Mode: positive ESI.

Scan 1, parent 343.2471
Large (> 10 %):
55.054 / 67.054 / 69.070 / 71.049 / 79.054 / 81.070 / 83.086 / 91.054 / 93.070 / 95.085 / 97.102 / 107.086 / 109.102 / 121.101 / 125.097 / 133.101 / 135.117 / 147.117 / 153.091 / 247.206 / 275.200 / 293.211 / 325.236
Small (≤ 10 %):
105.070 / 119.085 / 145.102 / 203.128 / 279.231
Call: Composition C19H35O5+; not identified further. Observed at 7.0 min.
Annotated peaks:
- 55.054 = C4H7+
- 67.054 = C5H7+
- 69.070 = C5H9+
- 71.049 = C4H7O+
- 79.054 = C6H7+
- 81.070 = C6H9+
- 83.086 = C6H11+
- 91.054 = C7H7+
- 93.070 = C7H9+
- 95.085 = C7H11+
- 97.102 = C7H13+
- 105.070 = C8H9+
- 107.086 = C8H11+
- 109.102 = C8H13+
- 119.085 = C9H11+
- 121.101 = C9H13+
- 125.097 = C8H13O+
- 133.101 = C10H13+
- 135.117 = C10H15+
- 145.102 = C11H13+
- 147.117 = C11H15+
- 153.091 = C9H13O2+
- 203.128 = C10H19O4+
- 247.206 = C17H27O+
- 275.200 = C18H27O2+
- 279.231 = C18H31O2+
- 293.211 = C18H29O3+

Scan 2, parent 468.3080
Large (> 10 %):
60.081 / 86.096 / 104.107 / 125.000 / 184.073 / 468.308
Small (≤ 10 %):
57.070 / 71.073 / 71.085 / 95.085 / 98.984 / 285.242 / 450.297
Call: Fragments are those of a lysophosphatidylcholine. Mass fits LPC 14:0, C22H46NO7P, as [M+H]+. Observed at 6.9 min.
Annotated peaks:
- 57.070 = C4H9+
- 60.081 = C3H10N+
- 86.096 = C5H12N+
- 104.107 = C5H14NO+
- 125.000 = C2H6O4P+
- 184.073 = C5H15NO4P+
- 450.297 = C22H45NO6P+
- 468.308 = precursor

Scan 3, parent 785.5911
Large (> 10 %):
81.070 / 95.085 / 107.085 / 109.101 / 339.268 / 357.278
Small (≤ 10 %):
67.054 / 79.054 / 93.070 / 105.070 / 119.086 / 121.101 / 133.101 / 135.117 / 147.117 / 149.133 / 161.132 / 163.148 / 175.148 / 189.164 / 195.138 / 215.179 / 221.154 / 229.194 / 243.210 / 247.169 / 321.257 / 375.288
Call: Composition C48H81O8+; not identified further. Observed at 6.9 min.
Structure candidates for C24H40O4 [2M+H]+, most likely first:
- 0.30 Deoxycholic acid, CC(CCC(=O)O)C1CCC2C3CCC4CC(O)CCC4(C)C3CC(O)C12C
- 0.04 ChenoDeoxyCholic acid, CC(CCC(=O)O)C1CCC2C3C(O)CC4CC(O)CCC4(C)C3CCC12C
- 0.66 something else
Annotated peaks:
- 67.054 = C5H7+
- 79.054 = C6H7+
- 81.070 = C6H9+
- 93.070 = C7H9+
- 95.085 = C7H11+
- 105.070 = C8H9+
- 107.085 = C8H11+
- 109.101 = C8H13+
- 119.086 = C9H11+
- 121.101 = C9H13+
- 133.101 = C10H13+
- 135.117 = C10H15+
- 147.117 = C11H15+
- 149.133 = C11H17+
- 161.132 = C12H17+
- 163.148 = C12H19+
- 175.148 = C13H19+
- 195.138 = C12H19O2+
- 215.179 = C16H23+
- 221.154 = C14H21O2+
- 243.210 = C18H27+
- 247.169 = C16H23O2+
- 321.257 = C24H33+
- 339.268 = C24H35O+
- 357.278 = C24H37O2+
- 375.288 = C24H39O3+

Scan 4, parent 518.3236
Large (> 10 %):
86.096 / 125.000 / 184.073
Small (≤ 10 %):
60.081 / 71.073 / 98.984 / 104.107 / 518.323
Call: Lipid: LPC 18:3 (C26H48NO7P, [M+H]+). Observed at 6.9 min.
Annotated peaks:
- 60.081 = C3H10N+
- 86.096 = C5H12N+
- 104.107 = C5H14NO+
- 125.000 = C2H6O4P+
- 184.073 = C5H15NO4P+
- 518.323 = precursor

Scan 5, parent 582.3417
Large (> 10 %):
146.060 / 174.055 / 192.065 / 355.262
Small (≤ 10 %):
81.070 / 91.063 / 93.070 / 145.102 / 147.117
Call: Ion C34H48NO7+, likely [M+H]+ of C34H47NO7; structure open. Class: Steroids and steroid derivatives. Observed at 6.9 min.
Structure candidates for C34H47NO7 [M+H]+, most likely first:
- 0.17 CC(CCC(=O)O)C1CCC2C3C(O)CC4CC(OC(=O)CC5C(=O)Nc6ccccc65)CCC4(C)C3CC(O)C12C (in silico)
- 0.83 something else
Annotated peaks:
- 146.060 = C9H8NO+
- 174.055 = C10H8NO2+
- 192.065 = C10H10NO3+
- 355.262 = C24H35O2+

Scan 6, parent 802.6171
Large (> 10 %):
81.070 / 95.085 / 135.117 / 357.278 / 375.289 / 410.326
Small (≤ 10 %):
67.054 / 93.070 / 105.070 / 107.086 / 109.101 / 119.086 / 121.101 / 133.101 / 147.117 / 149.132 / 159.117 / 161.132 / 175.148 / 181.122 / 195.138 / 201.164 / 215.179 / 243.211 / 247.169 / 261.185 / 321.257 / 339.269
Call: Composition C48H84NO8+; not identified further. Another ion of the same compound would help confirm this. Observed at 6.9 min.
Annotated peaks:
- 67.054 = C5H7+
- 81.070 = C6H9+
- 93.070 = C7H9+
- 95.085 = C7H11+
- 105.070 = C8H9+
- 107.086 = C8H11+
- 109.101 = C8H13+
- 119.086 = C9H11+
- 121.101 = C9H13+
- 133.101 = C10H13+
- 135.117 = C10H15+
- 147.117 = C11H15+
- 149.132 = C11H17+
- 161.132 = C12H17+
- 215.179 = C16H23+
- 247.169 = C16H23O2+
- 339.269 = C24H35O+
- 357.278 = C24H37O2+
- 375.289 = C24H39O3+
- 410.326 = C24H44NO4+

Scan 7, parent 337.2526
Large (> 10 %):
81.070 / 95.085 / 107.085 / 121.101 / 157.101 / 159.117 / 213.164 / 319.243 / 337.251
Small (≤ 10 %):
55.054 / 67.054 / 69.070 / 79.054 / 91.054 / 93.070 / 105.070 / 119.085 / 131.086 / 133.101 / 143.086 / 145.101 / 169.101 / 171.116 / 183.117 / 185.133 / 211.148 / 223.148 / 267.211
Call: Composition C24H33O+; not identified further. Observed at 6.9 min.
Annotated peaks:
- 55.054 = C4H7+
- 67.054 = C5H7+
- 69.070 = C5H9+
- 79.054 = C6H7+
- 81.070 = C6H9+
- 91.054 = C7H7+
- 93.070 = C7H9+
- 95.085 = C7H11+
- 105.070 = C8H9+
- 107.085 = C8H11+
- 119.085 = C9H11+
- 121.101 = C9H13+
- 131.086 = C10H11+
- 133.101 = C10H13+
- 143.086 = C11H11+
- 145.101 = C11H13+
- 157.101 = C12H13+
- 159.117 = C12H15+
- 169.101 = C13H13+
- 171.116 = C13H15+
- 183.117 = C14H15+
- 185.133 = C14H17+
- 211.148 = C16H19+
- 213.164 = C16H21+
- 223.148 = C17H19+
- 267.211 = C20H27+
- 319.243 = C24H31+
- 337.251 = precursor

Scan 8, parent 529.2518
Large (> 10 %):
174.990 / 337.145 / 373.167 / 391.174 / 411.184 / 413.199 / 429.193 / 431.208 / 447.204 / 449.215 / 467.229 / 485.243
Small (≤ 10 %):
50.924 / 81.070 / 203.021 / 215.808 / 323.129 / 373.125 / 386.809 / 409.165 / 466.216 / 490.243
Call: No confident match or formula. Observed at 6.9 min.

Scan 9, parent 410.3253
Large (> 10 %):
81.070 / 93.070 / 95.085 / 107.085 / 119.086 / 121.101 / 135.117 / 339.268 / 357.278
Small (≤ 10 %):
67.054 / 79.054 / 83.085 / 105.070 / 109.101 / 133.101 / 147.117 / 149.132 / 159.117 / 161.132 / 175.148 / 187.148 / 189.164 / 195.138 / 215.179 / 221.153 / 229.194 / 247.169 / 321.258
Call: Tentative: ChenoDeoxyCholic acid (C24H40O4, [M+NH4]+), CC(CCC(=O)O)C1CCC2C3C(O)CC4CC(O)CCC4(C)C3CCC12C, or a close isomer. The spectrum does not separate it from Deoxycholic acid (CC(CCC(=O)O)C1CCC2C3CCC4CC(O)CCC4(C)C3CC(O)C12C). Belongs to Steroids and steroid derivatives. Observed at 6.9 min.
Annotated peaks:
- 67.054 = C5H7+
- 79.054 = C6H7+
- 81.070 = C6H9+
- 83.085 = C6H11+
- 93.070 = C7H9+
- 95.085 = C7H11+
- 105.070 = C8H9+
- 107.085 = C8H11+
- 109.101 = C8H13+
- 119.086 = C9H11+
- 121.101 = C9H13+
- 133.101 = C10H13+
- 135.117 = C10H15+
- 147.117 = C11H15+
- 149.132 = C11H17+
- 159.117 = C12H15+
- 161.132 = C12H17+
- 175.148 = C13H19+
- 189.164 = C14H21+
- 195.138 = C12H19O2+
- 215.179 = C16H23+
- 221.153 = C14H21O2+
- 321.258 = C24H33+
- 339.268 = C24H35O+
- 357.278 = C24H37O2+

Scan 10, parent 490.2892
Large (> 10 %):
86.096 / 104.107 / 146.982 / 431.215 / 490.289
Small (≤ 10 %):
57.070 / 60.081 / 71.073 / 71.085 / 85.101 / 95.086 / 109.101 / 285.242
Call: C22H46NO7P, seen as [M+Na]+: LPC 14:0. The spectrum gives chain length, not branching or attachment site. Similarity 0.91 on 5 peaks. Observed at 6.9 min.
Annotated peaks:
- 86.096 = C5H12N+
- 104.107 = C5H14NO+
- 146.982 = C2H5NaO4P+
- 285.242 = C17H33O3+
- 431.215 = C19H37NaO7P+
- 490.289 = precursor

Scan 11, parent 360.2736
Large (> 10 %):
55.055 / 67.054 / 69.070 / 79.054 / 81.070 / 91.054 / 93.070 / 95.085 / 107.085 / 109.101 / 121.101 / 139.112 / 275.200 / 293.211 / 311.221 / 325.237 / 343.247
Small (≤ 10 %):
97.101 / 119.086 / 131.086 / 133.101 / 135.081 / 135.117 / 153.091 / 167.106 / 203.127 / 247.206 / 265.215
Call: Ion C19H38NO5+, likely [M+NH4]+ of C19H34O5; structure open. Observed at 7.0 min.
Annotated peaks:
- 55.055 = C4H7+
- 67.054 = C5H7+
- 69.070 = C5H9+
- 79.054 = C6H7+
- 81.070 = C6H9+
- 91.054 = C7H7+
- 93.070 = C7H9+
- 95.085 = C7H11+
- 97.101 = C7H13+
- 107.085 = C8H11+
- 109.101 = C8H13+
- 119.086 = C9H11+
- 121.101 = C9H13+
- 131.086 = C10H11+
- 133.101 = C10H13+
- 135.081 = C9H11O+
- 135.117 = C10H15+
- 139.112 = C9H15O+
- 153.091 = C9H13O2+
- 167.106 = C10H15O2+
- 203.127 = C10H19O4+
- 247.206 = C17H27O+
- 265.215 = C17H29O2+
- 275.200 = C18H27O2+
- 293.211 = C18H29O3+
- 311.221 = C18H31O4+
- 325.237 = C19H33O4+
- 343.247 = C19H35O5+

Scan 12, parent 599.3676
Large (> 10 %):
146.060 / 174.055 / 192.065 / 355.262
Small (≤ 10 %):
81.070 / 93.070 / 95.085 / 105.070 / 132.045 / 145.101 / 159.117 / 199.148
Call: Ion C34H51N2O7+, likely [M+NH4]+ of C34H47NO7; structure open. Class: Steroids and steroid derivatives. Observed at 6.9 min.
Structure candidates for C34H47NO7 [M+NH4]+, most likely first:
- 0.15 CC(CCC(=O)O)C1CCC2C3C(O)CC4CC(OC(=O)CC5C(=O)Nc6ccccc65)CCC4(C)C3CC(O)C12C (in silico)
- 0.85 something else
Annotated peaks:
- 146.060 = C9H8NO+
- 174.055 = C10H8NO2+
- 192.065 = C10H10NO3+
- 355.262 = C24H35O2+

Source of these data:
Organism or sample type: Mus musculus
Acquired on: Q Exactive
Extract: 70% methanol
Material: cecum
Study: BAAT knockout mouse metabolome
Repository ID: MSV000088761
